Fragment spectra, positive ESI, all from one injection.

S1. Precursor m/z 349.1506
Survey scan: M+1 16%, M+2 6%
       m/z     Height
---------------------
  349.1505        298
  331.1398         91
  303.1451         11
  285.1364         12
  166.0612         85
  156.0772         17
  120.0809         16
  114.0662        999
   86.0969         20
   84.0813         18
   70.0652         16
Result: C16H21N4O5+ fits the precursor and fragments; [M+H]+ of C16H20N4O5. Structure not assigned. Retention time: 5.5 min. CE 30.
Peak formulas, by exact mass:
349.1505 precursor
331.1398 C16H19N4O4+ (loss of H2O)
166.0612 C7H8N3O2+
114.0662 C4H8N3O+

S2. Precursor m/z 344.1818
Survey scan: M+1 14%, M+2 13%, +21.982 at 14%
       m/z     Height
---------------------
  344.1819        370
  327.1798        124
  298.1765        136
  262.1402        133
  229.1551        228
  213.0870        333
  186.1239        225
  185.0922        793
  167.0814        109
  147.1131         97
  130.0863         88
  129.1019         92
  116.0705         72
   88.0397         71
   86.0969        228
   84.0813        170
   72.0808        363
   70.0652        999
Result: Ion C15H26N3O6+, likely [M+H]+ of C15H25N3O6; structure open. Estimated probability 0.99. Retention time: 5.5 min. CE 30.
Peak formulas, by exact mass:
344.1819 precursor
327.1798 C15H25N3O5+•
298.1765 C14H24N3O4+ (loss of CH2O2)
262.1402 C10H20N3O5+ (loss of C5H6O)
229.1551 C11H21N2O3+
213.0870 C9H13N2O4+
186.1239 C8H16N3O2+
185.0922 C8H13N2O3+
167.0814 C8H11N2O2+
147.1131 C6H15N2O2+
130.0863 C6H12NO2+
129.1019 C6H13N2O+
116.0705 C5H10NO2+
88.0397 C3H6NO2+
86.0969 C5H12N+
84.0813 C5H10N+
72.0808 C4H10N+
70.0652 C4H8N+

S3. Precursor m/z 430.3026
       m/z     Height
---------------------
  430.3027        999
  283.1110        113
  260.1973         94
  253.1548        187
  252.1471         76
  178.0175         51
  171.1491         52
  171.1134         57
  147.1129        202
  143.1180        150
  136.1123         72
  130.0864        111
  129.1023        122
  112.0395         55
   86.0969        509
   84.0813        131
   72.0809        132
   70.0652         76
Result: Ion C20H40N5O5+, likely [M+H]+ of C20H39N5O5; structure open. Likely class: Polypeptides. Estimated probability 0.99. Retention time: 5.5 min. CE 30.
Peak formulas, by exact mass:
430.3027 precursor
260.1973 C12H26N3O3+
253.1548 C13H21N2O3+
252.1471 C13H20N2O3+•
171.1491 C9H19N2O+
171.1134 C8H15N2O2+
147.1129 C6H15N2O2+
143.1180 C7H15N2O+
136.1123 C9H14N+
130.0864 C6H12NO2+
129.1023 C6H13N2O+
112.0395 C5H6NO2+
86.0969 C5H12N+
84.0813 C5H10N+
72.0809 C4H10N+
70.0652 C4H8N+

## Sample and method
Mass spectrometer: Thermo Q Exactive Orbitrap
Preparation in this study: Intestinal contents lysed in acetonitrile/methanol/ammonium bicarbonate, proteins precipitated with methanol, dried and reconstituted; RPLC positive mode on Hypersil Gold C18, Q Exactive HF Orbitrap, 30 min gradient.
Run type: pooled QC
Run details: material: Feces; chromatography: Reversed phase; Thermo Hypersil GOLD aQ (100 x 2.1mm,1.9um)
Project: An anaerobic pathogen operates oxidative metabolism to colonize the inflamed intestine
